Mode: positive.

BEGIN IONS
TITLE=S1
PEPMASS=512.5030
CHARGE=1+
512.503 100 C32H66NO3+ (precursor)
283.263 84 C18H35O2+
256.263 75 C16H34NO+
88.076 42
57.071 35 C4H9+
70.066 32
102.092 30
71.086 17 C5H11+
228.232 8 C14H30NO+
85.102 8 C6H13+
END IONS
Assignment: The ion is C32H66NO3+. Likely class: Fatty Acyls. Confidence 0.99. CE 27.5.

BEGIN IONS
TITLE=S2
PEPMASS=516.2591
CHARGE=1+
516.259 100 C28H38NO8+ (precursor)
105.034 13 C7H5O+
498.248 10 C28H36NO7+ loss of H2O
107.049 8 C7H7O+
108.081 7 C7H10N+
480.238 5 C28H34NO6+ loss of 2 H2O
58.066 4 C3H8N+
122.097 3 C8H12N+
376.213 3 C21H30NO5+ loss of C7H8O3
91.055 3 C7H7+
END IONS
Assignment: The ion is C28H38NO8+. Confidence 1.00. CE 27.5.

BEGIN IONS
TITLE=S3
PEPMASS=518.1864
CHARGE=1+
166.050 100 C8H8NO3+
288.086 81
324.107 47 C15H18NO7+ loss of C7H14O6
486.160 38 C21H28NO12+ loss of CH4O
306.097 35 C15H16NO6+
198.076 34 C9H12NO4+
194.044 24 C9H8NO4+
85.029 19 C4H5O2+
192.029 18 C9H6NO4+
246.076 17 C13H12NO4+
END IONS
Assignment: The ion is C22H32NO13+. Confidence 0.99. CE 27.5.

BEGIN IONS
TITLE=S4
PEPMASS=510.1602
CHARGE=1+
137.023 100 C7H5O3+
180.065 84 C9H10NO3+
316.081 61 C16H14NO6+ loss of C7H14O6
181.101 20 C14H13+
212.091 16 C10H14NO4+
85.029 12 C4H5O2+
152.070 10 C8H10NO2+
81.034 10 C5H5O+
151.039 9 C8H7O3+
105.034 7 C7H5O+
END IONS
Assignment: The ion is C23H28NO12+. Confidence 1.00. CE 27.5.

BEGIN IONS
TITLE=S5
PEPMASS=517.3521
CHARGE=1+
79.055 100 C6H7+
93.070 84 C7H9+
517.352 77 C31H49O6+ (precursor)
67.055 64 C5H7+
91.055 63 C7H7+
81.070 61 C6H9+
81.034 50 C5H5O+
211.133 48 C12H19O3+
121.101 47 C9H13+
193.122 46 C12H17O2+
END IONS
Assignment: The ion is C31H49O6+. Confidence 0.98. CE 27.5.

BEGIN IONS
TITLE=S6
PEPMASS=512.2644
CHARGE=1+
512.264 100 C29H38NO7+ (precursor)
494.253 95 C29H36NO6+ loss of H2O
105.034 69 C7H5O+
294.185 20 C20H24NO+
312.195 12 C20H26NO2+
434.233 10 C27H32NO4+ loss of C2H6O3
95.050 9 C6H7O+
476.244 7 C29H34NO5+ loss of 2 H2O
416.220 7
495.258 7
END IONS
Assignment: The ion is C29H38NO7+. Confidence 0.95. CE 27.5.

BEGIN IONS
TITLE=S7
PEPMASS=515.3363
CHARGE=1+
515.336 100 C31H47O6+ (precursor)
79.055 47 C6H7+
93.070 43 C7H9+
67.055 34 C5H7+
81.070 33 C6H9+
91.055 30 C7H7+
55.055 25 C4H7+
121.101 24 C9H13+
105.070 22 C8H9+
95.086 20 C7H11+
END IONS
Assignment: The ion is C31H47O6+. Confidence 0.93. CE 27.5.

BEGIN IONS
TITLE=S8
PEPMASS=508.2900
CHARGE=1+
508.291 100 C27H42NO8+ (precursor)
346.237 8 C21H32NO3+ loss of C6H10O5
328.226 7
190.086 6 C11H12NO2+
328.156 3
85.029 2 C4H5O2+
58.066 1 C3H8N+
69.034 1 C4H5O+
213.091 1 C14H13O2+
97.029 1 C5H5O2+
END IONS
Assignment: Likely formula C27H41NO8 ([M+H]+, ion C27H42NO8+). Confidence 0.92. CE 27.5.

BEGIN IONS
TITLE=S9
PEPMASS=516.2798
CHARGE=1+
516.280 100 C25H42NO10+ (precursor)
466.243 12 C24H36NO8+ loss of CH6O2
58.066 5 C3H8N+
434.218 4 C23H32NO7+ loss of C2H10O3
484.254 3 C24H38NO9+ loss of CH4O
498.268 2
452.227 2 C23H34NO8+ loss of C2H8O2
184.113 2 C13H14N+
179.085 1 C14H11+
75.045 1 C3H7O2+
END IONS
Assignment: The ion is C25H42NO10+. Likely class: Prenol lipids. Confidence 1.00. CE 27.5.

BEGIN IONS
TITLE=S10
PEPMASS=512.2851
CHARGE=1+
512.286 100 C26H42NO9+ (precursor)
107.049 9 C7H7O+
462.248 9 C25H36NO7+ loss of CH6O2
58.066 5 C3H8N+
91.055 2 C7H7+
129.070 2 C10H9+
108.081 2 C7H10N+
172.111 2 C12H14N+
480.260 2 C25H38NO8+ loss of CH4O
494.276 2 C26H40NO8+ loss of H2O
END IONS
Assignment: Likely formula C26H41NO9 ([M+H]+, ion C26H42NO9+). Confidence 0.99. CE 27.5.

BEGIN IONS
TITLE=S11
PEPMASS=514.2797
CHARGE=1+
514.279 100 C29H40NO7+ (precursor)
105.034 16 C7H5O+
482.253 16 C28H36NO6+ loss of CH4O
58.066 10 C3H8N+
107.049 6 C7H7O+
108.081 6 C7H10N+
122.096 6 C8H12N+
496.269 4 C29H38NO6+ loss of H2O
464.243 4 C28H34NO5+ loss of CH6O2
91.055 3 C7H7+
END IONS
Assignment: The ion is C29H40NO7+. Confidence 1.00. CE 27.5.

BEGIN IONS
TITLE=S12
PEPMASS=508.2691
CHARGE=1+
508.269 100 C30H38NO6+ (precursor)
105.034 23 C7H5O+
354.205 13 C22H28NO3+ loss of C8H10O3
462.263 10 C29H36NO4+ loss of CH2O2
476.242 8 C29H34NO5+ loss of CH4O
446.232 6 C28H32NO4+ loss of C2H6O2
71.050 5 C4H7O+
404.221 5 C23H32O6+•
448.247 5 C28H34NO4+ loss of C2H4O2
58.066 4 C3H8N+
END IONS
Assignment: The ion is C30H38NO6+. Confidence 0.97. CE 27.5.

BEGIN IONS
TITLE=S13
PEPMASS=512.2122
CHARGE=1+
183.080 100 C13H11O+
133.049 95 C5H9O4+
115.039 92 C5H7O3+
69.034 82 C4H5O+
97.029 75 C5H5O2+
85.029 57 C4H5O2+
87.045 55 C4H7O2+
197.096 39 C14H13O+
225.091 28 C15H13O2+
57.034 26 C3H5O+
END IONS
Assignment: Likely formula C24H30O11 ([M+NH4]+, ion C24H34NO11+). Confidence 0.97. CE 27.5.

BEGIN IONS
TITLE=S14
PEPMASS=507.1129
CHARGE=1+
303.049 100 C15H11O7+
81.034 15 C5H5O+
69.034 10 C4H5O+
109.029 8 C6H5O2+
127.039 7 C6H7O3+
187.060 7 C8H11O5+
85.029 5 C4H5O2+
229.049 5 C13H9O4+
97.029 5 C5H5O2+
153.018 5 C7H5O4+
END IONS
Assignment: Putatively Quercetin-3-O-glucosyl-6''-acetate (C23H22O13, [M+H]+): c1(O)cc(-c2oc3cc(O)cc(O)c3c(=O)c2OC2OC(COC(C)=O)C(O)C(O)C2O)ccc1O Regioisomers cannot be ruled out by MS2. CE 27.5.

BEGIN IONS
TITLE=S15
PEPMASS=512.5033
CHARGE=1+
512.503 100 C32H66NO3+ (precursor)
283.263 55 C18H35O2+
256.263 52 C16H34NO+
57.071 25 C4H9+
88.076 25
70.066 21
102.092 19
71.086 12 C5H11+
85.102 5 C6H13+
95.086 5 C7H11+
END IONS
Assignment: The ion is C32H66NO3+. Confidence 0.99. CE 27.5.

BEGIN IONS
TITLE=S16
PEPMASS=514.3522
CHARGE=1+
222.149 100 C13H20NO2+
122.060 89 C7H8NO+
496.341 86 C31H46NO4+ loss of H2O
204.138 50 C13H18NO+
176.143 42 C12H18N+
55.019 37 C3H3O+
136.076 33 C8H10NO+
68.050 25 C4H6N+
124.076 23 C7H10NO+
71.050 17 C4H7O+
END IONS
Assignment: The ion is C31H48NO5+. Confidence 0.98. CE 27.5.

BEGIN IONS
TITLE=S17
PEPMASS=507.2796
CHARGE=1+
177.164 100 C13H21+
121.101 39 C9H13+
213.184 31 C13H25O2+
107.086 25 C8H11+
95.086 23 C7H11+
85.029 22 C4H5O2+
195.174 17 C13H23O+
97.029 15 C5H5O2+
93.070 11 C7H9+
81.071 11 C6H9+
END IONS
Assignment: The ion is C24H43O11+. Confidence 1.00. CE 27.5.

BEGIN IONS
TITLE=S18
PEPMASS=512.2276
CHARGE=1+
124.039 100 C6H6NO2+
173.132 86 C13H17+
111.044 80 C6H7O2+
389.195 70 C22H29O6+ loss of C6H5NO2
69.034 47 C4H5O+
131.085 44 C10H11+
83.050 37 C5H7O+
145.101 36 C11H13+
81.034 32 C5H5O+
105.070 26 C8H9+
END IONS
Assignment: Likely formula C28H33NO8 ([M+H]+, ion C28H34NO8+). Confidence 0.94. CE 27.5.

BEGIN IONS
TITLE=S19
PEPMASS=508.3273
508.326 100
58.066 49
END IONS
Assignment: Unassigned. CE 27.5.

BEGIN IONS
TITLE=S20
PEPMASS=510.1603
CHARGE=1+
151.039 100 C8H7O3+
166.050 54 C8H8NO3+
316.081 45 C16H14NO6+ loss of C7H14O6
95.050 17 C6H7O+
198.077 10 C9H12NO4+
123.044 8 C7H7O2+
85.029 6 C4H5O2+
361.022 6
348.107 5 C17H18NO7+ loss of C6H10O5
138.055 5 C7H8NO2+
END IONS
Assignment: Likely formula C23H27NO12 ([M+H]+, ion C23H28NO12+). Confidence 0.99. CE 27.5.

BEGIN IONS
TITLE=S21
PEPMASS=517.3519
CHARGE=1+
517.352 100 C31H49O6+ (precursor)
67.055 70 C5H7+
81.070 67 C6H9+
499.341 61 C31H47O5+ loss of H2O
79.055 58 C6H7+
93.070 56 C7H9+
95.086 43 C7H11+
91.055 41 C7H7+
105.070 38 C8H9+
55.055 37 C4H7+
END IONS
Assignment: The ion is C31H49O6+. Confidence 0.98. CE 27.5.

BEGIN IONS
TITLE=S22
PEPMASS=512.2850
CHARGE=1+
512.285 100 C26H42NO9+ (precursor)
452.263 19 C24H38NO7+ loss of C2H4O2
420.237 12 C23H34NO6+ loss of C3H8O3
58.066 9 C3H8N+
360.216 4 C21H30NO4+ loss of C5H12O5
392.242 4 C22H34NO5+ loss of C4H8O4
91.055 4 C7H7+
388.210 3 C19H32O8+•
129.070 3 C10H9+
108.081 2 C7H10N+
END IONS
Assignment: Likely formula C26H41NO9 ([M+H]+, ion C26H42NO9+). Confidence 0.98. CE 27.5.
Candidates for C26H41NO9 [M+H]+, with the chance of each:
- CCN1CC2(COC)C(O)CC(OC(C)=O)C34C5CC6C(OC)CC(O)(C5C6O)C(O)(C(OC)C23)C14 (31%)
- other (69%)

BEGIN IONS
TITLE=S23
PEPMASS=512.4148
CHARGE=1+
89.060 100 C4H9O2+
57.071 73 C4H9+
133.086 67 C6H13O3+
71.086 53 C5H11+
283.263 41
256.263 40 C16H34NO+
85.102 33 C6H13+
177.112 26 C8H17O4+
327.200 19
495.389 18 C26H55O8+ loss of NH3
END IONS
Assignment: The ion is C26H58NO8+. Confidence 1.00. CE 27.5.

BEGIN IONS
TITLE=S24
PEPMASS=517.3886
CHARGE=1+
517.389 100 C32H53O5+ (precursor)
81.070 49 C6H9+
67.055 42 C5H7+
95.086 39 C7H11+
93.070 39 C7H9+
105.070 33 C8H9+
79.055 31 C6H7+
119.086 31 C9H11+
91.055 27 C7H7+
107.086 26 C8H11+
END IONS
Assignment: The ion is C32H53O5+. Confidence 0.98. CE 27.5.

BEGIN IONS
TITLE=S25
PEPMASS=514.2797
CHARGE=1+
514.279 100 C29H40NO7+ (precursor)
105.034 24 C7H5O+
496.269 11 C29H38NO6+ loss of H2O
58.066 7 C3H8N+
478.259 5 C29H36NO5+ loss of 2 H2O
108.081 5 C7H10N+
154.122 4 C9H16NO+
86.097 4 C5H12N+
72.081 4 C4H10N+
95.050 2 C6H7O+
END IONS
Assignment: The ion is C29H40NO7+. Confidence 1.00. CE 27.5.

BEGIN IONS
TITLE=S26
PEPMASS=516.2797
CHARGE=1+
516.280 100 C25H42NO10+ (precursor)
466.243 10 C24H36NO8+ loss of CH6O2
58.066 5 C3H8N+
434.216 4 C23H32NO7+ loss of C2H10O3
484.254 2 C24H38NO9+ loss of CH4O
143.085 2 C11H11+
141.070 2 C11H9+
75.045 1 C3H7O2+
155.086 1 C12H11+
498.269 1 C25H40NO9+ loss of H2O
END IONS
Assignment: Likely formula C25H41NO10 ([M+H]+, ion C25H42NO10+). Likely class: Prenol lipids. Confidence 0.97. CE 27.5.
Candidates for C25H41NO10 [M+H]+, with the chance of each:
- CCN1CC2(COC)C(O)CC(OC)C34C1C(C(OC)C23)C1(O)C(O)C(OC)C2(O)CC4(O)C1C2O (10%)
- CCN1CC2(COC)C(O)CC(OC)C34C1C(C(OC)C23)C1(O)C(O)C(OC)C2(O)CC4C1(O)C2O (8%)
- other (82%)

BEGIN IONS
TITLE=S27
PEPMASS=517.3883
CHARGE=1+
517.389 100 C32H53O5+ (precursor)
81.070 44 C6H9+
67.055 38 C5H7+
93.070 35 C7H9+
95.086 34 C7H11+
119.086 31 C9H11+
79.055 30 C6H7+
105.070 28 C8H9+
91.055 27 C7H7+
107.086 24 C8H11+
END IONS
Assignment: The ion is C32H53O5+. Confidence 0.98. CE 27.5.

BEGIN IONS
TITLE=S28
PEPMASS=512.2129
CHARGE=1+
183.080 100 C13H11O+
73.029 68 C3H5O2+
85.029 62 C4H5O2+
97.029 45 C5H5O2+
133.050 30 C5H9O4+
145.049 28 C6H9O4+
69.034 28 C4H5O+
115.039 24 C5H7O3+
105.034 22 C7H5O+
127.039 21 C6H7O3+
END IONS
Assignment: Likely formula C24H30O11 ([M+NH4]+, ion C24H34NO11+). Confidence 0.99. CE 27.5.

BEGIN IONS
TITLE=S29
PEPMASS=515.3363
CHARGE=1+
227.127 100 C12H19O4+
93.070 84 C7H9+
79.055 78 C6H7+
163.111 58 C11H15O+
135.117 56 C10H15+
95.086 49 C7H11+
515.333 45 C31H47O6+ (precursor)
67.055 41 C5H7+
81.070 39 C6H9+
107.086 38 C8H11+
END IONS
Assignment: The ion is C31H47O6+. Confidence 0.93. CE 27.5.

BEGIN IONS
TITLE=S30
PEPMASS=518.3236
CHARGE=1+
184.073 100 C5H15NO4P+
104.107 99 C5H14NO+
86.097 54 C5H12N+
125.000 31 C2H6O4P+
518.323 23 C26H49NO7P+ (precursor)
60.082 18 C3H10N+
71.074 8
500.313 8 C26H47NO6P+ loss of H2O
98.984 5 H4O4P+
END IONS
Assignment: Fragments are those of a lysophosphatidylcholine. Mass fits LPC 18:3, C26H48NO7P, as [M+H]+. CE 27.5.

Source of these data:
Study organism: Aconitum carmichaelii
Mass spectrometer: Q Exactive
Dataset: Reference metabolome of Aconitum carmichaelii, several tissues, redundant spectra removed
